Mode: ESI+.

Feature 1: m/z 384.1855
55.0178 2
69.0334 14 C4H5O+
73.0284 3
81.0334 8 C5H5O+
85.0282 100 C4H5O2+
87.0075 23 C3H3O3+
97.0282 30 C5H5O2+
99.0439 16 C5H7O2+
105.0180 77 C3H5O4+
105.0696 8 C8H9+
109.0283 35 C6H5O2+
119.1064 2
122.0962 15
127.0387 94 C6H7O3+
145.0492 34 C6H9O4+
147.0286 2
148.0753 22
159.0284 21 C6H7O5+
189.0393 6 C7H9O6+ (C8H21NO4 lost)
204.1386 10 C13H18NO+ (C2H12O9 lost)
222.1478 26 C13H20NO2+ (C2H10O8 lost)
231.0492 16
-> Composition C15H30NO10+; not identified further. Likely class: Organooxygen compounds. Eluted at 5.1 min.

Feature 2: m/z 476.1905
69.0335 1
70.0651 1
84.0806 1
85.0283 5 C4H5O2+
86.0963 2
97.0282 1
121.0646 11 C8H9O+
127.0387 2
129.1021 1
145.0281 6 C9H5O2+
177.0543 100 C10H9O3+
314.1379 32 C18H20NO4+ (C6H10O5 lost)
-> Ion C24H30NO9+, likely [M+H]+ of C24H29NO9; structure open. Likely class: Organooxygen compounds. Eluted at 4.9 min.
Chance of each structure for C24H29NO9 [M+H]+: COc1cc(C=CC(=O)NCCc2ccc(O)cc2)ccc1OC1OC(CO)C(O)C(O)C1O 0.47 | N-feruloyl tyramine-4-O-glucoside, COc1cc(C=CC(=O)NCCc2ccc(OC3OC(CO)C(O)C(O)C3O)cc2)ccc1O 0.30 | something else 0.23

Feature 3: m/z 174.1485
69.0698 26 C5H9+ (C4H11NO2 lost)
111.1166 11 C8H15+ (CH5NO2 lost)
128.1432 100 C8H18N+ (CH2O2 lost)
174.1486 4 C9H20NO2+ (precursor)
-> Ion C9H20NO2+, likely [M+H]+ of C9H19NO2; structure open. Likely class: Carboxylic acids and derivatives. Eluted at 4.9 min.
Chance of each structure for C9H19NO2 [M+H]+: 2-Amino-7-methyloctanoic acid, CC(C)CCCCC(N)C(=O)O 0.07 | 2-Aminononanoic acid, CCCCCCCC(N)C(=O)O 0.06 | something else 0.87

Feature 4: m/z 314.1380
120.0806 8 C8H10N+ (C10H10O4 lost)
121.0646 29 C8H9O+ (C10H11NO3 lost)
121.0839 5
145.0282 20 C9H5O2+ (C9H15NO2 lost)
177.0544 100 C10H9O3+ (C8H11NO lost)
194.0806 1
314.1379 4 C18H20NO4+ (precursor)
-> Composition C18H20NO4+; not identified further. Likely class: Phenols. Eluted at 4.8 min.

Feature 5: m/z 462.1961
69.0334 18 C4H5O+
81.0333 9 C5H5O+
85.0282 100 C4H5O2+
87.0075 23 C3H3O3+
97.0282 28 C5H5O2+
99.0439 14 C5H7O2+
105.0180 67 C3H5O4+
109.0282 34 C6H5O2+
127.0387 84 C6H7O3+
137.0594 93
145.0493 25 C6H9O4+
147.0801 18
159.0284 20 C6H7O5+
179.0702 15 C10H11O3+
179.1061 26 C11H15O2+
189.0905 9
203.1062 20
207.1011 15
221.1167 8 C13H17O3+
229.0854 8
231.0491 10 C9H11O7+
287.1269 24
-> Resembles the [M+NH4]+ spectrum of a known compound (Cc1cc(OC2OC(COC(=O)CC(=O)O)C(O)C(O)C2O)c(C(C)C)cc1O, m/z 432.1864); the precursor differs by +CH2O. Likely C20H28O11, observed as [M+NH4]+. The link is tentative. Eluted at 5.1 min.

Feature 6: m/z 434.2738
81.0698 2
85.0282 6 C4H5O2+
93.0698 1
95.0854 6 C7H11+
105.0697 6 C8H9+
107.0853 2
109.1009 3
119.0853 3
121.1008 2
127.0386 2
131.0853 2
133.1009 3
145.0493 4
145.1009 5 C11H13+
147.1166 4
159.1165 5 C12H15+
161.1321 78 C12H17+
173.1317 1
191.1790 7 C14H23+
201.1633 100 C15H21+
203.1790 16 C15H23+
219.1738 46 C15H23O+
-> Ion C21H40NO8+, likely [M+NH4]+ of C21H36O8; structure open. Likely class: Prenol lipids. Eluted at 4.9 min.

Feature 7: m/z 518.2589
69.0334 20 C4H5O+
70.0652 34
72.0807 14
84.0807 16
85.0283 91 C4H5O2+
86.0962 47
87.0076 16 C3H3O3+
97.0283 40 C5H5O2+
99.0440 18 C5H7O2+
105.0181 57 C3H5O4+
109.0283 26 C6H5O2+
127.0388 77 C6H7O3+
129.1019 19
143.0850 27 C11H11+
145.0491 28 C6H9O4+
157.1010 47 C12H13+
159.0286 21 C6H7O5+
159.1167 15 C12H15+
171.1158 13 C13H15+
199.1480 100 C15H19+
217.1583 33 C15H21O+
231.0503 13 C9H11O7+
-> Composition C24H40NO11+; not identified further. Likely class: Prenol lipids. Eluted at 4.8 min.

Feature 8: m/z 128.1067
55.0544 22 C4H7+ (C3H7NO lost)
56.9648 3
68.0575 3
75.0097 5
82.0650 33 C5H8N+ (C2H6O lost)
83.0854 100 C6H11+ (CH3NO lost)
84.0149 19
85.0069 1
86.0598 1
93.0202 8
100.0756 9 C5H10NO+ (C2H4 lost)
110.0316 1
110.0597 8
110.1039 6
111.0437 1
128.1068 62 C7H14NO+ (precursor)
-> Composition C7H14NO+; not identified further. Eluted at 5.1 min.
Chance of each structure for C7H13NO [M+H]+: N-Cyclohexylformamide, O=CNC1CCCCC1 0.38 | Cyclohexanecarboxamide, NC(=O)C1CCCCC1 0.06 | something else 0.56

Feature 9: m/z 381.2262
81.0699 15 C6H9+
85.0281 15 C4H5O2+
91.0541 23 C7H7+
93.0698 10 C7H9+
95.0854 35 C7H11+
105.0697 40 C8H9+
107.0853 22 C8H11+
109.1009 22 C8H13+
119.0854 20 C9H11+
121.1011 10 C9H13+
131.0852 10 C10H11+
133.1009 47 C10H13+
145.1010 22 C11H13+
147.1165 64 C11H15+
159.1164 23 C12H15+
161.1321 95 C12H17+
201.1633 100 C15H21+ (C6H12O6 lost)
203.1790 79 C15H23+ (C6H10O6 lost)
219.1736 31 C15H23O+ (C6H10O5 lost)
261.1842 10 C17H25O2+ (C4H8O4 lost)
337.1162 8
363.2156 13 C21H31O5+ (H2O lost)
-> Composition C21H33O6+; not identified further. Eluted at 4.9 min.

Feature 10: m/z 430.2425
81.0697 5 C6H9+
84.0806 4
99.0438 2
102.0911 4 C5H12NO+
115.0387 7 C5H7O3+
123.1165 27 C9H15+
133.0492 2
159.0647 16 C7H11O4+
176.0913 5 C7H14NO4+
216.1224 100 C10H18NO4+
242.1379 5 C12H20NO4+ (C9H16O4 lost)
298.2002 1
430.2425 4 C21H36NO8+ (precursor)
-> Composition C21H36NO8+; not identified further. Likely class: Carboxylic acids and derivatives. Eluted at 5.1 min.

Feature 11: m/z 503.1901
70.0650 10
84.0807 10
85.0284 7 C4H5O2+
86.0963 20
110.0713 7
120.0805 2
129.1019 7
137.0595 100 C8H9O2+
151.1114 3
161.0596 20 C10H9O2+
175.0751 34 C11H11O2+
187.0752 14 C12H11O2+
199.0752 7 C13H11O2+
209.1531 26 C13H21O2+
219.0807 7 C16H11O+
247.0751 7 C17H11O2+
251.1061 31 C17H15O2+
259.0749 5 C18H11O2+
279.1009 25 C18H15O3+
291.1007 13 C19H15O3+
311.1278 21 C19H19O4+ (C7H12O6 lost)
323.1266 7 C20H19O4+ (C6H12O6 lost)
-> Level 4: C26H31O10+. Eluted at 4.9 min.

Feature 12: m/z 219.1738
81.0697 9 C6H9+ (C9H14O lost)
91.0540 58 C7H7+ (C8H16O lost)
92.0575 7
93.0697 9 C7H9+ (C8H14O lost)
95.0853 15 C7H11+ (C8H12O lost)
105.0697 26 C8H9+ (C7H14O lost)
107.0854 8 C8H11+ (C7H12O lost)
109.1010 8 C8H13+ (C7H10O lost)
119.0852 12 C9H11+ (C6H12O lost)
121.1008 6 C9H13+ (C6H10O lost)
131.0488 12
131.0852 7 C10H11+ (C5H12O lost)
133.1009 8 C10H13+ (C5H10O lost)
145.1010 17 C11H13+ (C4H10O lost)
158.9958 7
159.1164 19 C12H15+ (C3H8O lost)
161.1321 100 C12H17+ (C3H6O lost)
173.0118 8
173.1318 7 C13H17+ (C2H6O lost)
201.1632 22 C15H21+ (H2O lost)
202.1226 11
219.1737 43 C15H23O+ (precursor)
-> Composition C15H23O+; not identified further. Co-elutes with scan 6, which gives this ion as a fragment: possibly formed in the source. Eluted at 4.9 min.

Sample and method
Organism: Nicotiana benthamiana
Acquired on: Q Exactive
Preparation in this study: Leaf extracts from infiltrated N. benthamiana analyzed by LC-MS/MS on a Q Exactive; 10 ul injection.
Genotype: expressing PmSPS1 and PmSPS2
Treatment: no labeled substrate
Material: leaf
Study: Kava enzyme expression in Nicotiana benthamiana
